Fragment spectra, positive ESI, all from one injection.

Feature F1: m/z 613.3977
- '81.0700' '234' C6H9+
- '85.0651' '128' C5H9O+
- '95.0856' '188' C7H11+
- '99.0805' '102' C6H11O+
- '109.1013' '176' C8H13+
- '121.1015' '107' C9H13+
- '135.1169' '106' C10H15+
- '141.0181' '125' C6H5O4+
- '147.1171' '104' C11H15+
- '161.1327' '138' C12H17+
- '163.1483' '116' C12H19+
- '189.1641' '150' C14H21+
- '197.0813' '243' C10H13O4+
- '201.1641' '195' C15H21+
- '203.1798' '108' C15H23+
- '215.1798' '192' C16H23+
- '255.2102' '260' C19H27+
- '283.2419' '157' C21H31+
- '365.3218' '241'
- '383.3318' '999' C27H43O+
- '384.3334' '141'
- '401.3418' '355' C27H45O2+
Interpretation: Ion C33H57O10+, likely [M+H]+ of C33H56O10; structure open. Class: Steroids and steroid derivatives. (p = 0.92). RT 4.2 min.

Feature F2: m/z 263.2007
- '55.0548' '200' C4H7+
- '69.0702' '143' C5H9+ (loss of C12H18O2)
- '81.0701' '718' C6H9+ (loss of C11H18O2)
- '85.0650' '383' C5H9O+ (loss of C12H18O)
- '93.0700' '410' C7H9+ (loss of C10H18O2)
- '95.0856' '376' C7H11+ (loss of C10H16O2)
- '101.0599' '174' C5H9O2+ (loss of C12H18)
- '107.0856' '517' C8H11+ (loss of C9H16O2)
- '109.0649' '218' C7H9O+ (loss of C10H18O)
- '109.1013' '257' C8H13+ (loss of C9H14O2)
- '119.0856' '149' C9H11+ (loss of C8H16O2)
- '121.1013' '740' C9H13+ (loss of C8H14O2)
- '123.1169' '226' C9H15+ (loss of C8H12O2)
- '127.0754' '309' C7H11O2+ (loss of C10H16)
- '133.1013' '220' C10H13+ (loss of C7H14O2)
- '135.1169' '376' C10H15+ (loss of C7H12O2)
- '147.1169' '222' C11H15+ (loss of C6H12O2)
- '149.1327' '999' C11H17+ (loss of C6H10O2)
- '163.1483' '183' C12H19+ (loss of C5H8O2)
- '175.1120' '147' C12H15O+ (loss of C5H12O)
- '203.1796' '191' C15H23+ (loss of C2H4O2)
- '263.2006' '744' C17H27O2+ (precursor)
Interpretation: Ion formula C17H27O2+; adduct and structure open. (p = 1.00). RT 4.0 min.

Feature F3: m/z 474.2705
- '81.0702' '722' C6H9+
- '93.0701' '407' C7H9+
- '95.0857' '443' C7H11+
- '99.0442' '146' C5H7O2+
- '101.0599' '180' C5H9O2+
- '107.0857' '567' C8H11+
- '109.1014' '353' C8H13+
- '119.0857' '138' C9H11+
- '121.1013' '759' C9H13+
- '123.1169' '244' C9H15+
- '127.0755' '211' C7H11O2+
- '133.1013' '233' C10H13+
- '135.1169' '471' C10H15+
- '137.1327' '150' C10H17+
- '147.1170' '223' C11H15+
- '149.1327' '999' C11H17+
- '163.1483' '203' C12H19+
- '175.1120' '188' C12H15O+
- '181.1224' '162' C11H17O2+
- '193.1223' '136' C12H17O2+
- '203.1796' '210' C15H23+
- '263.2006' '509' C17H27O2+
Interpretation: Ion C23H40NO9+, likely [M+NH4]+ of C23H36O9; structure open. (p = 0.95). RT 4.0 min.

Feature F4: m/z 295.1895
- '69.0704' '253' C5H9+
- '81.0702' '289' C6H9+
- '91.0542' '237' C7H7+
- '93.0699' '357' C7H9+
- '95.0857' '327' C7H11+
- '105.0700' '319' C8H9+ (loss of C9H18O4)
- '107.0858' '254' C8H11+ (loss of C9H16O4)
- '109.1013' '280' C8H13+ (loss of C9H14O4)
- '119.0855' '392' C9H11+ (loss of C8H16O4)
- '121.1013' '324' C9H13+ (loss of C8H14O4)
- '133.1013' '384' C10H13+ (loss of C7H14O4)
- '161.0963' '368' C11H13O+ (loss of C6H14O3)
- '175.1119' '274'
- '199.1485' '265'
- '217.1589' '582'
- '231.1746' '564'
- '235.1700' '369' C15H23O2+ (loss of C2H4O2)
- '241.1593' '248' C17H21O+ (loss of 3 H2O)
- '249.1855' '296'
- '259.1696' '999' C17H23O2+ (loss of 2 H2O)
- '277.1799' '410' C17H25O3+ (loss of H2O)
- '277.2159' '261'
Interpretation: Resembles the [M+H-H2O]+ spectrum of FA 18:2;O3 (m/z 311.2217); the precursor differs by -CH4. Ion formula C17H27O4+. The link is tentative. RT 4.1 min.

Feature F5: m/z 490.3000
- '67.0546' '163' C5H7+
- '69.0702' '80' C5H9+
- '81.0701' '215' C6H9+
- '93.0701' '117' C7H9+
- '95.0857' '229' C7H11+
- '107.0858' '127' C8H11+
- '109.1013' '138' C8H13+
- '121.1013' '245' C9H13+
- '123.1169' '90' C9H15+
- '131.0857' '113' C10H11+
- '133.1015' '70' C10H13+
- '135.1169' '119' C10H15+
- '141.0182' '141' C6H5O4+
- '149.0962' '221' C10H13O+
- '163.1119' '83' C11H15O+
- '167.1069' '195' C10H15O2+
- '181.1227' '83' C11H17O2+
- '243.2107' '227' C18H27+
- '261.1854' '74' C17H25O2+
- '261.2215' '219' C18H29O+
- '279.1969' '71' C17H27O3+
- '279.2315' '999' C18H31O2+
Interpretation: Ion C24H44NO9+, likely [M+NH4]+ of C24H40O9; structure open. Class: Fatty Acyls. (p = 0.98). RT 4.3 min.

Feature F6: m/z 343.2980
- '60.0812' '44' C3H10N+
- '77.0059' '29'
- '81.0701' '30'
- '83.0858' '23'
- '85.0286' '427' C4H5O2+
- '86.0319' '33'
- '94.0322' '31'
- '95.0856' '43' C7H11+
- '109.1012' '21'
- '163.1483' '22'
- '183.1751' '23'
- '240.2324' '999' C15H30NO+ (loss of C4H9NO2)
- '241.2358' '61'
- '283.1906' '31'
Interpretation: Lauramidopropyl betaine, CCCCCCCCCCCC(=O)NCCC[N+](C)(C)CC(=O)[O-] or a close isomer (C19H39N2O3, [M]+). (p = 0.97). RT 4.3 min.
Ranked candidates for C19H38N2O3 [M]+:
  Lauramidopropyl betaine, CCCCCCCCCCCC(=O)NCCC[N+](C)(C)CC(=O)[O-], p=0.97
  something else, p=0.03

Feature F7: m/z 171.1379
- '55.0548' '570' C4H7+ (loss of C6H12O2)
- '69.0703' '999' C5H9+ (loss of C5H10O2)
- '72.0448' '485'
- '79.0545' '250' C6H7+ (loss of C4H12O2)
- '81.0702' '294' C6H9+ (loss of C4H10O2)
- '83.0857' '662' C6H11+ (loss of C4H8O2)
- '84.0447' '256'
- '88.9527' '452'
- '89.0711' '681'
- '93.0700' '336' C7H9+ (loss of C3H10O2)
- '95.0128' '635'
- '97.0649' '496' C6H9O+ (loss of C4H10O)
- '97.1013' '438' C7H13+ (loss of C3H6O2)
- '100.0758' '331'
- '105.0336' '736'
- '107.0856' '437' C8H11+ (loss of C2H8O2)
- '124.0395' '217'
- '125.0963' '212' C8H13O+ (loss of C2H6O)
- '130.0501' '239'
- '135.1169' '640' C10H15+ (loss of 2 H2O)
- '150.0076' '370'
- '153.1276' '301' C10H17O+ (loss of H2O)
Interpretation: Ion formula C10H19O2+; adduct and structure open. (p = 0.92). RT 4.1 min.

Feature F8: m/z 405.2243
- '67.0547' '18'
- '81.0701' '37' C6H9+
- '95.0855' '19'
- '130.0497' '19'
- '301.1405' '60' C16H22NaO4+ (loss of C5H12O2)
- '303.1546' '20'
- '313.1401' '42'
- '351.1945' '70'
- '369.2042' '230'
- '369.2464' '21'
- '387.2146' '856' C21H32NaO5+ (loss of H2O)
- '388.2162' '68'
- '405.2249' '999' C21H34NaO6+ (precursor)
Interpretation: Ion C21H34NaO6+, likely [M+Na]+ of C21H34O6; structure open. (p = 0.94). RT 4.3 min.

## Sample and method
Species: Homo sapiens
Instrument: Q Exactive
Run details: extract: methanol; material: urine; method: C18 positive ESI, Q Exactive; clinical group: healthy
Data set: Amerindians UrbanizationGradient
Repository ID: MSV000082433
